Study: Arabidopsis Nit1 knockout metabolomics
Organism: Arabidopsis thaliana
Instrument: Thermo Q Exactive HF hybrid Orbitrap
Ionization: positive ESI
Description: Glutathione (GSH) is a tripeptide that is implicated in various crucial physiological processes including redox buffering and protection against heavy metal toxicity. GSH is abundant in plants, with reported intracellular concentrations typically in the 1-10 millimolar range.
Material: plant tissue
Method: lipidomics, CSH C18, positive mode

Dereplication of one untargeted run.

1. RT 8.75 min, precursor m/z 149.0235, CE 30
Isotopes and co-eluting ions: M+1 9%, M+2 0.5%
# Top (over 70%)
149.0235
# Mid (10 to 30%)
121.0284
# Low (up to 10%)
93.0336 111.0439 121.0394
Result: Composition C8H5O3+; not identified further.
Assigned peaks: 93.0336 C6H5O+ (C2O2 lost) | 121.0284 C7H5O2+ (CO lost) | 149.0235 C8H5O3+ (precursor)

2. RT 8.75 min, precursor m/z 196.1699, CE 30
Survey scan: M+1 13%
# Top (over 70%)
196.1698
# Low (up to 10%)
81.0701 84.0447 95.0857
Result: Composition C12H22NO+; not identified further.
Assigned peaks: 81.0701 C6H9+ | 84.0447 C4H6NO+ | 95.0857 C7H11+ | 196.1698 C12H22NO+ (precursor)

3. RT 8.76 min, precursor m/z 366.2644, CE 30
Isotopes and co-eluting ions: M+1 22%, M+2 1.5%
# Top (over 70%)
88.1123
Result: Ion formula probably C21H36NO4+.
Assigned peaks: 88.1123 C5H14N+
Possible structures for C21H35NO4 [M+H]+ (probability): 0.07 CCCCCCCCCCCCNC(Cc1ccc(O)c(O)c1)C(=O)O | 0.93 something else

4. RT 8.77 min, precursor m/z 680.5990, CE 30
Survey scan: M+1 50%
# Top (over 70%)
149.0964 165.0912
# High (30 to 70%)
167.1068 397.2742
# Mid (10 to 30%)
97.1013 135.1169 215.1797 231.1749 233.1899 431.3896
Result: C45H78NO3+; most likely C45H74O3 as [M+NH4]+. No structure assigned.
Assigned peaks: 97.1013 C7H13+ | 135.1169 C10H15+ | 149.0964 C10H13O+ | 165.0912 C10H13O2+ | 167.1068 C10H15O2+ | 215.1797 C16H23+ | 231.1749 C16H23O+ | 233.1899 C16H25O+ | 397.2742 C26H37O3+ | 431.3896 C29H51O2+
Possible structures for C45H74O3 [M+NH4]+ (probability): 0.12 CCC=CCC=CCC=CCCCCCC(=O)Oc1c(C)c(C)c2c(c1C)CCC(C)(CCCC(C)CCCC(C)CCCC(C)C)O2 (in silico) | 0.05 C=CCC#CCCCCCCCCCCC(=O)Oc1c(C)c(C)c2c(c1C)CCC(C)(CCCCCCCCCCCCCCCC)O2 (in silico) | 0.83 something else

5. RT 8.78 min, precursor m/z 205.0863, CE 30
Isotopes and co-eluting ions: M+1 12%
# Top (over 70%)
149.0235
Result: Composition C12H13O3+; not identified further.
Assigned peaks: 149.0235 C8H5O3+ (C4H8 lost)

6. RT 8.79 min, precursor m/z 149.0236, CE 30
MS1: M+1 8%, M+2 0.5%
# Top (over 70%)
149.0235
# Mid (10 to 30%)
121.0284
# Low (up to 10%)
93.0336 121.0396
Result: Composition C8H5O3+; not identified further.
Assigned peaks: 93.0336 C6H5O+ (C2O2 lost) | 121.0284 C7H5O2+ (CO lost) | 149.0235 C8H5O3+ (precursor)

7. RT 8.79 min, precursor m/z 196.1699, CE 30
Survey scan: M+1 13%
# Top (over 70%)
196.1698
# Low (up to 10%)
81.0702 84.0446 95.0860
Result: Composition C12H22NO+; not identified further.
Assigned peaks: 81.0702 C6H9+ | 84.0446 C4H6NO+ | 95.0860 C7H11+ | 196.1698 C12H22NO+ (precursor)

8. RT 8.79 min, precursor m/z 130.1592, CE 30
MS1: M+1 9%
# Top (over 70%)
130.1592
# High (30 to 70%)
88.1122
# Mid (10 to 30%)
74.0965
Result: Composition C8H20N+; not identified further. Likely class: Organonitrogen compounds.
Assigned peaks: 74.0965 C4H12N+ (C4H8 lost) | 88.1122 C5H14N+ (C3H6 lost) | 130.1592 C8H20N+ (precursor)

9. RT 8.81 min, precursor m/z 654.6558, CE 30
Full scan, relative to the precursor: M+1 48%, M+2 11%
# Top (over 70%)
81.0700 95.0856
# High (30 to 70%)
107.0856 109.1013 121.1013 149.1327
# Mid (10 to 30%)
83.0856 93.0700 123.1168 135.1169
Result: Ion formula probably C45H84NO+.
Assigned peaks: 81.0700 C6H9+ | 83.0856 C6H11+ | 93.0700 C7H9+ | 95.0856 C7H11+ | 107.0856 C8H11+ | 109.1013 C8H13+ | 123.1168 C9H15+ | 135.1169 C10H15+ | 149.1327 C11H17+
Possible structures for C45H80O [M+NH4]+ (probability): 0.14 CC(=CCO)CCC=C(C)CCC=C(C)CCC=C(C)CCC=C(C)CCC=C(C)CCCC(C)CCCC(C)CCCC(C)C | 0.12 CCCCCCCCC=CCCCCCCCCCC(C)CCCC(C)C1CCC2C3CC=C4CC(O)CCC4(C)C3CCC12C | 0.74 something else

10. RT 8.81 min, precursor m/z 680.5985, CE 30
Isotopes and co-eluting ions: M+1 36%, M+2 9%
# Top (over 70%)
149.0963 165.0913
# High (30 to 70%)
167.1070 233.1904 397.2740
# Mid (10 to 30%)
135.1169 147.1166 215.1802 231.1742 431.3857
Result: C45H78NO3+; most likely C45H74O3 as [M+NH4]+. No structure assigned.
Assigned peaks: 135.1169 C10H15+ | 147.1166 C11H15+ | 149.0963 C10H13O+ | 165.0913 C10H13O2+ | 167.1070 C10H15O2+ | 215.1802 C16H23+ | 231.1742 C16H23O+ | 233.1904 C16H25O+ | 397.2740 C26H37O3+
Possible structures for C45H74O3 [M+NH4]+ (probability): 0.12 CCC=CCC=CCC=CCCCCCC(=O)Oc1c(C)c(C)c2c(c1C)CCC(C)(CCCC(C)CCCC(C)CCCC(C)C)O2 (in silico) | 0.05 C=CCC#CCCCCCCCCCCC(=O)Oc1c(C)c(C)c2c(c1C)CCC(C)(CCCCCCCCCCCCCCCC)O2 (in silico) | 0.83 something else

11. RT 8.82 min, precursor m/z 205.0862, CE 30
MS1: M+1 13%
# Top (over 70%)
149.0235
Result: Composition C12H13O3+; not identified further.
Assigned peaks: 149.0235 C8H5O3+ (C4H8 lost)

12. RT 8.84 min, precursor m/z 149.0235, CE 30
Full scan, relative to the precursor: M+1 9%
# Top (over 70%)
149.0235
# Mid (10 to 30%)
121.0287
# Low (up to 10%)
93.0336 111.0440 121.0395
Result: Composition C8H5O3+; not identified further.
Assigned peaks: 93.0336 C6H5O+ (C2O2 lost) | 121.0287 C7H5O2+ (CO lost) | 149.0235 C8H5O3+ (precursor)

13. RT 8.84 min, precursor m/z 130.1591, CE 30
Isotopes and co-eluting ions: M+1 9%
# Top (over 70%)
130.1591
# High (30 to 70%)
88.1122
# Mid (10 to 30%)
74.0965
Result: Composition C8H20N+; not identified further. Likely class: Organonitrogen compounds.
Assigned peaks: 74.0965 C4H12N+ (C4H8 lost) | 88.1122 C5H14N+ (C3H6 lost) | 130.1591 C8H20N+ (precursor)

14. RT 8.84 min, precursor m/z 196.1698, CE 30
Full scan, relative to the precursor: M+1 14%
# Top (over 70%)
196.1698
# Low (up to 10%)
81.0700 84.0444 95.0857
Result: Composition C12H22NO+; not identified further.
Assigned peaks: 81.0700 C6H9+ | 84.0444 C4H6NO+ | 95.0857 C7H11+ | 196.1698 C12H22NO+ (precursor)

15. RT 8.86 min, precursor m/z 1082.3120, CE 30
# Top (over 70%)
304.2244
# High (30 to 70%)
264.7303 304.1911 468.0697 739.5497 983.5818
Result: Unassigned.

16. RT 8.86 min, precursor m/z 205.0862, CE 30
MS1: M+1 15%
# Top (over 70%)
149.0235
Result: Composition C12H13O3+; not identified further.
Assigned peaks: 149.0235 C8H5O3+ (C4H8 lost)
Possible structures (probability): 0.11 Monobutyl phthalate, CCCCOC(=O)c1ccccc1C(=O)O as [M+H-H2O]+ | 0.04 4-acetyl-2-prop-2-enoxybenzaldehyde, C=CCOc1cc(C(C)=O)ccc1C=O as [M+H]+ | 0.85 something else

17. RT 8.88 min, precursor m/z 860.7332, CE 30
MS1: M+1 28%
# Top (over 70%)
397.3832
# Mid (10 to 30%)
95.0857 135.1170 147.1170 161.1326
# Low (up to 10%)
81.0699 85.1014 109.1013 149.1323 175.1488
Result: [M+NH4]+ of C53H94O7: CCCCCCCCCCCCCCCCCC(=O)OCC1OC(OC2CCC3(C)C(=CCC4C3CCC3(C)C(C(C)CCC(CC)C(C)C)CCC43)C2)C(O)C(O)C1O, or an isomer much like it. Likely class: Steroids and steroid derivatives.
Assigned peaks: 81.0699 C6H9+ | 85.1014 C6H13+ | 95.0857 C7H11+ | 109.1013 C8H13+ | 135.1170 C10H15+ | 147.1170 C11H15+ | 149.1323 C11H17+ | 161.1326 C12H17+ | 175.1488 C13H19+ | 397.3832 C29H49+

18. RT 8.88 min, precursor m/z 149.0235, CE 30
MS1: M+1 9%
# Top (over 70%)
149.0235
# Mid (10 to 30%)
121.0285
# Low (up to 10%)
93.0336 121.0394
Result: Composition C8H5O3+; not identified further.
Assigned peaks: 93.0336 C6H5O+ (C2O2 lost) | 121.0285 C7H5O2+ (CO lost) | 149.0235 C8H5O3+ (precursor)

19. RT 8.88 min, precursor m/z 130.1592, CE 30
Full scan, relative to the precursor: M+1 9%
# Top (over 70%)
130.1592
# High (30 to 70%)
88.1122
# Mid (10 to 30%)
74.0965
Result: Composition C8H20N+; not identified further. Likely class: Organonitrogen compounds.
Assigned peaks: 74.0965 C4H12N+ (C4H8 lost) | 88.1122 C5H14N+ (C3H6 lost) | 130.1592 C8H20N+ (precursor)

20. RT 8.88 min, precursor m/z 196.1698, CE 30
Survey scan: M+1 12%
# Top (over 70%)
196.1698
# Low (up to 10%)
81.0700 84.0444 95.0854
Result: Composition C12H22NO+; not identified further.
Assigned peaks: 81.0700 C6H9+ | 84.0444 C4H6NO+ | 95.0854 C7H11+ | 196.1698 C12H22NO+ (precursor)

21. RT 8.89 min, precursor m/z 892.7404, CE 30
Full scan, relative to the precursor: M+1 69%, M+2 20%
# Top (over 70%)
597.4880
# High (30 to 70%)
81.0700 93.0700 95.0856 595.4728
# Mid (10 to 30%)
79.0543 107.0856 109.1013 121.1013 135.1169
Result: [M+NH4]+ of TG 54:8, C57H94O6 (rule-based lipid annotation).
Assigned peaks: 79.0543 C6H7+ | 81.0700 C6H9+ | 93.0700 C7H9+ | 95.0856 C7H11+ | 107.0856 C8H11+ | 109.1013 C8H13+ | 135.1169 C10H15+ | 595.4728 C39H63O4+ | 597.4880 C39H65O4+

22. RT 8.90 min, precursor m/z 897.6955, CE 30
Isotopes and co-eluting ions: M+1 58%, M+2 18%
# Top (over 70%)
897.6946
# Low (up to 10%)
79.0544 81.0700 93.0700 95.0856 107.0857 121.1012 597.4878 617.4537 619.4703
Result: C57H94NaO6+; most likely C57H94O6 as [M+Na]+. No structure assigned. Likely class: Glycerolipids.
Assigned peaks: 79.0544 C6H7+ | 81.0700 C6H9+ | 93.0700 C7H9+ | 95.0856 C7H11+ | 107.0857 C8H11+ | 597.4878 C39H65O4+ | 617.4537 C39H62NaO4+ | 619.4703 C39H64NaO4+ | 897.6946 C57H94NaO6+ (precursor)

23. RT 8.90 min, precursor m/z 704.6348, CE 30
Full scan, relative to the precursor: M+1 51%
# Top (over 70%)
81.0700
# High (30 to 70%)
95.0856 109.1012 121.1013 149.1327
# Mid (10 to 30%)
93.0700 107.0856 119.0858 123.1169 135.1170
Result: C48H82NO2+; most likely C48H78O2 as [M+NH4]+. No structure assigned.
Assigned peaks: 81.0700 C6H9+ | 93.0700 C7H9+ | 95.0856 C7H11+ | 107.0856 C8H11+ | 109.1012 C8H13+ | 119.0858 C9H11+ | 123.1169 C9H15+ | 135.1170 C10H15+ | 149.1327 C11H17+
Possible structures for C48H78O2 [M+NH4]+ (probability): 0.10 CCC=CCC=CCC=CCCCCCCCC(=O)OC1CCC23CC24CCC2(C)C(C(C)CCC=C(C)C)CCC2(C)C4CCC3C1(C)C | 0.10 C=C(C)C1CCC2(C)CCC3(C)C(CCC4C5(C)CCC(OC(=O)CCCCCCCC=CCC=CCC=CCC)C(C)(C)C5CCC43C)C12 | 0.08 CCC=CCC=CCC=CCCCCCCCC(=O)OC1CCC2(C)C3=C(CCC2C1(C)C)C1(C)CCC(C(C)CCC=C(C)C)C1(C)CC3 | 0.72 something else

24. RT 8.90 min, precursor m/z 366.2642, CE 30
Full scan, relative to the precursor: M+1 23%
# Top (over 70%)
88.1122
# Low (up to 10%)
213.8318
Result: Ion formula probably C21H36NO4+.
Assigned peaks: 88.1122 C5H14N+

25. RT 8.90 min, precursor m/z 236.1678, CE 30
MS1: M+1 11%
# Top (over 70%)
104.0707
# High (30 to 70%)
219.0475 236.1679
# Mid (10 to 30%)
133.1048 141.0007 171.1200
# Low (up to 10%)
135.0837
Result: No annotation.

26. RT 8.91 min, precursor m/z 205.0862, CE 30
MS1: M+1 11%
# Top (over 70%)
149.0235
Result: Composition C12H13O3+; not identified further.
Assigned peaks: 149.0235 C8H5O3+ (C4H8 lost)

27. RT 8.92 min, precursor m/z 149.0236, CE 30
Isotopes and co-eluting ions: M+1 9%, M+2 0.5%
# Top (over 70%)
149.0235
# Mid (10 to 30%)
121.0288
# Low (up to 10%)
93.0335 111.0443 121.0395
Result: Composition C8H5O3+; not identified further.
Assigned peaks: 93.0335 C6H5O+ (C2O2 lost) | 121.0288 C7H5O2+ (CO lost) | 149.0235 C8H5O3+ (precursor)

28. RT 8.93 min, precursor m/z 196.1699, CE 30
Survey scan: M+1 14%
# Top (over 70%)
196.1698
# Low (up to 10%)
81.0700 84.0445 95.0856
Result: Composition C12H22NO+; not identified further.
Assigned peaks: 81.0700 C6H9+ | 84.0445 C4H6NO+ | 95.0856 C7H11+ | 196.1698 C12H22NO+ (precursor)

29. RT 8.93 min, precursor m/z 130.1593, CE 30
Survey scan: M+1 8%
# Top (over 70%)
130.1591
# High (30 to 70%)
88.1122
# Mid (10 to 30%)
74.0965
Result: Composition C8H20N+; not identified further. Likely class: Organonitrogen compounds.
Assigned peaks: 74.0965 C4H12N+ (C4H8 lost) | 88.1122 C5H14N+ (C3H6 lost) | 130.1591 C8H20N+ (precursor)

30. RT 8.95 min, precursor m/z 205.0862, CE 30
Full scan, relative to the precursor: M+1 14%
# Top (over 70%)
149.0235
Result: Composition C12H13O3+; not identified further. May be an in-source fragment.
Assigned peaks: 149.0235 C8H5O3+ (C4H8 lost)

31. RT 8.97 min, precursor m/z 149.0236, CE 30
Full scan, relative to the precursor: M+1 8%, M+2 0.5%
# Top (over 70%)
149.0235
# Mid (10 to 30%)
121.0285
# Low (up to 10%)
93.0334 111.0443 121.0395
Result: Composition C8H5O3+; not identified further.
Assigned peaks: 93.0334 C6H5O+ (C2O2 lost) | 121.0285 C7H5O2+ (CO lost) | 149.0235 C8H5O3+ (precursor)

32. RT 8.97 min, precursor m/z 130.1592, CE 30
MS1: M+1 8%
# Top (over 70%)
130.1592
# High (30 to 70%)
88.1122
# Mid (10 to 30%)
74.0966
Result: Composition C8H20N+; not identified further. Likely class: Organonitrogen compounds.
Assigned peaks: 74.0966 C4H12N+ (C4H8 lost) | 88.1122 C5H14N+ (C3H6 lost) | 130.1592 C8H20N+ (precursor)

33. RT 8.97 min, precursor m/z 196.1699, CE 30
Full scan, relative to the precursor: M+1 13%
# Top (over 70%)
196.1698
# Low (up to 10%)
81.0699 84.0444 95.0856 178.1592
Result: Composition C12H22NO+; not identified further.
Assigned peaks: 81.0699 C6H9+ | 84.0444 C4H6NO+ | 95.0856 C7H11+ | 178.1592 C12H20N+ (H2O lost) | 196.1698 C12H22NO+ (precursor)

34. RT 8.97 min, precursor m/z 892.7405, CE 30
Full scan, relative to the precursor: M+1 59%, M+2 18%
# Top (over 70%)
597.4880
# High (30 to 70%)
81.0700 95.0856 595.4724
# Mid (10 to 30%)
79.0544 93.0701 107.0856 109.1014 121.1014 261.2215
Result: triacylglycerol; TG 54:8; C57H94O6; [M+NH4]+.
Assigned peaks: 79.0544 C6H7+ | 81.0700 C6H9+ | 93.0701 C7H9+ | 95.0856 C7H11+ | 107.0856 C8H11+ | 109.1014 C8H13+ | 261.2215 C18H29O+ | 595.4724 C39H63O4+ | 597.4880 C39H65O4+

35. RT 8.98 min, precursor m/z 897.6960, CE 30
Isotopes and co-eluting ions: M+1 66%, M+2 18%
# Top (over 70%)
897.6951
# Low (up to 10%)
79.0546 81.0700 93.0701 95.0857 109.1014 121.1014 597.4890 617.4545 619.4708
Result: C57H94NaO6+; most likely C57H94O6 as [M+Na]+. No structure assigned. Likely class: Glycerolipids.
Assigned peaks: 79.0546 C6H7+ | 81.0700 C6H9+ | 93.0701 C7H9+ | 95.0857 C7H11+ | 109.1014 C8H13+ | 597.4890 C39H65O4+ | 617.4545 C39H62NaO4+ | 619.4708 C39H64NaO4+ | 897.6951 C57H94NaO6+ (precursor)

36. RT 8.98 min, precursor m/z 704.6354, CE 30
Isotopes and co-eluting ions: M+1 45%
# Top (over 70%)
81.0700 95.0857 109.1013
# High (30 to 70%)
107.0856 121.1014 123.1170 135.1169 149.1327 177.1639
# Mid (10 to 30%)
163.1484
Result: C48H82NO2+; most likely C48H78O2 as [M+NH4]+. No structure assigned.
Assigned peaks: 81.0700 C6H9+ | 95.0857 C7H11+ | 107.0856 C8H11+ | 109.1013 C8H13+ | 123.1170 C9H15+ | 135.1169 C10H15+ | 149.1327 C11H17+ | 163.1484 C12H19+ | 177.1639 C13H21+
Possible structures for C48H78O2 [M+NH4]+ (probability): 0.10 CCC=CCC=CCC=CCCCCCCCC(=O)OC1CCC23CC24CCC2(C)C(C(C)CCC=C(C)C)CCC2(C)C4CCC3C1(C)C | 0.10 C=C(C)C1CCC2(C)CCC3(C)C(CCC4C5(C)CCC(OC(=O)CCCCCCCC=CCC=CCC=CCC)C(C)(C)C5CCC43C)C12 | 0.08 CCC=CCC=CCC=CCCCCCCCC(=O)OC1CCC2(C)C3=C(CCC2C1(C)C)C1(C)CCC(C(C)CCC=C(C)C)C1(C)CC3 | 0.72 something else

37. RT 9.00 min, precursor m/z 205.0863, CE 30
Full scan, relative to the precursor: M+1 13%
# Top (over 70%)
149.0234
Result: Composition C12H13O3+; not identified further. May be an in-source fragment.
Assigned peaks: 149.0234 C8H5O3+ (C4H8 lost)

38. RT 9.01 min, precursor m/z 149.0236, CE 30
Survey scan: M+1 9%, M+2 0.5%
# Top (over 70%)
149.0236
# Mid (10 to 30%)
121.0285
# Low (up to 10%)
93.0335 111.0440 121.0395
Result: Composition C8H5O3+; not identified further.
Assigned peaks: 93.0335 C6H5O+ (C2O2 lost) | 121.0285 C7H5O2+ (CO lost) | 149.0236 C8H5O3+ (precursor)
